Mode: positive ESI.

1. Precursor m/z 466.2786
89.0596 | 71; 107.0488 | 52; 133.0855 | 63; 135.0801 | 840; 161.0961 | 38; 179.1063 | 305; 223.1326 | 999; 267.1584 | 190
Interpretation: Main product ions: 223.1326 C13H19O3+, 135.0801 C9H11O+. Composition C25H40NO7+; not identified further. Likely class: Benzene and substituted derivatives. Estimated probability 1.00. It comes off at 231 s.

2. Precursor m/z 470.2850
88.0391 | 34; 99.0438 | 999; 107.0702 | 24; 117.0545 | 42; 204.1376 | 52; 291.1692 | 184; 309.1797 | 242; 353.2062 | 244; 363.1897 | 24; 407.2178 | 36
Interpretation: Assigned ions: 353.2062 C18H29N2O5+, 99.0438 C5H7O2+. C23H40N3O7+; most likely C23H36N2O7 as [M+NH4]+. No structure assigned. Likely class: Carboxylic acids and derivatives. Estimated probability 0.96. It comes off at 221 s.

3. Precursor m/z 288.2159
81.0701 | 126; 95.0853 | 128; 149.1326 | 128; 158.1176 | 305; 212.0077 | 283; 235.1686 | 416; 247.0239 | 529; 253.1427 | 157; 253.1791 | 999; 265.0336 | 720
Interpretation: Composition C15H30NO4+; not identified further. Estimated probability 0.98. It comes off at 200 s.

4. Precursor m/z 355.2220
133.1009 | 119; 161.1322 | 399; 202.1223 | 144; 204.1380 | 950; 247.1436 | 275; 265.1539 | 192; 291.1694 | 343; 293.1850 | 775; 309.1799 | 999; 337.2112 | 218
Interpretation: C18H31N2O5+; most likely C18H30N2O5 as [M+H]+. No structure assigned. Estimated probability 0.93. It comes off at 215 s.

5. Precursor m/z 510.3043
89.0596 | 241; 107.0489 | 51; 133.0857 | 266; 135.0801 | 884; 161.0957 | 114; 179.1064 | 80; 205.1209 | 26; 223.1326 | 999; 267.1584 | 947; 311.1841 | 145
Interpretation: Peaks explained: 311.1841 C17H27O5+, 267.1584 C15H23O4+, 223.1326 C13H19O3+, 135.0801 C9H11O+. C27H44NO8+; most likely C27H40O8 as [M+NH4]+. No structure assigned. Likely class: Benzene and substituted derivatives. Estimated probability 0.98. It comes off at 234 s.
Chance of each structure for C27H40O8 [M+NH4]+: 0.25 CC(C)(c1ccc(OCCOCCOCCO)cc1)c1ccc(OCCOCCOCCO)cc1; 0.08 CC(C)(c1ccc(OCCOCCO)cc1)c1ccc(OCCOCCOCCOCCO)cc1 (in silico); 0.04 CCC(c1ccc(OCCOCCOCCO)cc1)c1ccc(OCCOCCOCCO)cc1; 0.63 not listed

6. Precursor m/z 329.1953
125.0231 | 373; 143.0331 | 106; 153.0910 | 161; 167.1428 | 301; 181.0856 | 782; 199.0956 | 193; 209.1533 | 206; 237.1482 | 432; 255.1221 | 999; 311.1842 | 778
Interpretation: Composition C17H29O6+; not identified further. Estimated probability 0.98. It comes off at 225 s.

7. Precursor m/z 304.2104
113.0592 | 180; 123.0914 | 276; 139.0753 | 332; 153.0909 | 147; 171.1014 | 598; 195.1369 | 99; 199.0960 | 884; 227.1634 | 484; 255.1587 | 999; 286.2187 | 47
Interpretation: Fragments: 255.1587 C14H23O4+, 171.1014 C9H15O3+. C15H30NO5+; most likely C15H26O5 as [M+NH4]+. No structure assigned. Estimated probability 0.92. It comes off at 228 s.

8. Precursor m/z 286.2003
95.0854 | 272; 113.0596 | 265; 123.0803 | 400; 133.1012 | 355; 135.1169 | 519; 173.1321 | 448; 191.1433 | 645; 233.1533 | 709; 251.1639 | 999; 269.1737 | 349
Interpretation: Main product ions: 251.1639 C15H23O3+, 233.1533 C15H21O2+, 191.1433 C13H19O+, 135.1169 C10H15+. Composition C15H28NO4+; not identified further. Estimated probability 1.00. It comes off at 203 s.

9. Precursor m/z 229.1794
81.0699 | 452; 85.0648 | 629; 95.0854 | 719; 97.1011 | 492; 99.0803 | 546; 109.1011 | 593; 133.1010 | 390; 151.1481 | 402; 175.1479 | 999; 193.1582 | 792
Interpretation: Fragments: 193.1582 C13H21O+, 175.1479 C13H19+, 95.0854 C7H11+. Composition C13H25O3+; not identified further. Estimated probability 1.00. It comes off at 207 s.

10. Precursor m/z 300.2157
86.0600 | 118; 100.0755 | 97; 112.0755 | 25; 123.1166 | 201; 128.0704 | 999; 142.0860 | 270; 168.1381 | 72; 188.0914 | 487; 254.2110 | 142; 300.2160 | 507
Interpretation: Main product ions: 188.0914 C8H14NO4+, 142.0860 C7H12NO2+, 128.0704 C6H10NO2+, 123.1166 C9H15+. C16H30NO4+; most likely C16H29NO4 as [M+H]+. No structure assigned. Likely class: Carboxylic acids and derivatives. Estimated probability 0.77. It comes off at 201 s.

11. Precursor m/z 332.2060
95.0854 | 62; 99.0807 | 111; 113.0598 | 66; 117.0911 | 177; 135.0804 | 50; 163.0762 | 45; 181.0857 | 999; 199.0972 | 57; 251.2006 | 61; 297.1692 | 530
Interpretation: Assigned ions: 297.1692 C16H25O5+, 181.0857 C10H13O3+, 117.0911 C6H13O2+, 99.0807 C6H11O+. C16H30NO6+; most likely C16H26O6 as [M+NH4]+. No structure assigned. Estimated probability 0.99. It comes off at 237 s.

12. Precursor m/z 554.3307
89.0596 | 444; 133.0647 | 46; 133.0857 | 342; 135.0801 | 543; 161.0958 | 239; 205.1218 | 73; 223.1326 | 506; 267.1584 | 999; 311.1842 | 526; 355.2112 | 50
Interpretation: Assigned ions: 311.1842 C17H27O5+, 267.1584 C15H23O4+, 223.1326 C13H19O3+, 135.0801 C9H11O+, 133.0857 C6H13O3+, 89.0596 C4H9O2+. C29H48NO9+; most likely C29H44O9 as [M+NH4]+. No structure assigned. Likely class: Benzene and substituted derivatives. Estimated probability 0.98. It comes off at 235 s.
Chance of each structure for C29H44O9 [M+NH4]+: 0.16 CC(C)(c1ccc(OCCOCCOCCO)cc1)c1ccc(OCCOCCOCCOCCO)cc1 (in silico); 0.06 CC(C)(c1ccc(OCCOCCOCCO)cc1)c1ccc(OCCOCCOCCO)c(CCO)c1; 0.78 not listed

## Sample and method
Organism: Homo sapiens
MS platform: Q Exactive
Preparation in this study: Tooth powder extracted with methanol-water (1:1); internal standards sulfamethizole and sulfachloropyridazine; reverse phase C18 LC, ESI positive, Q Exactive.
Method: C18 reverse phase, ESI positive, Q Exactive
Material: tooth powder
Clinical group: no disease reported
Extract: methanol-water (1:1)
Dataset: phase2 1000 teeth
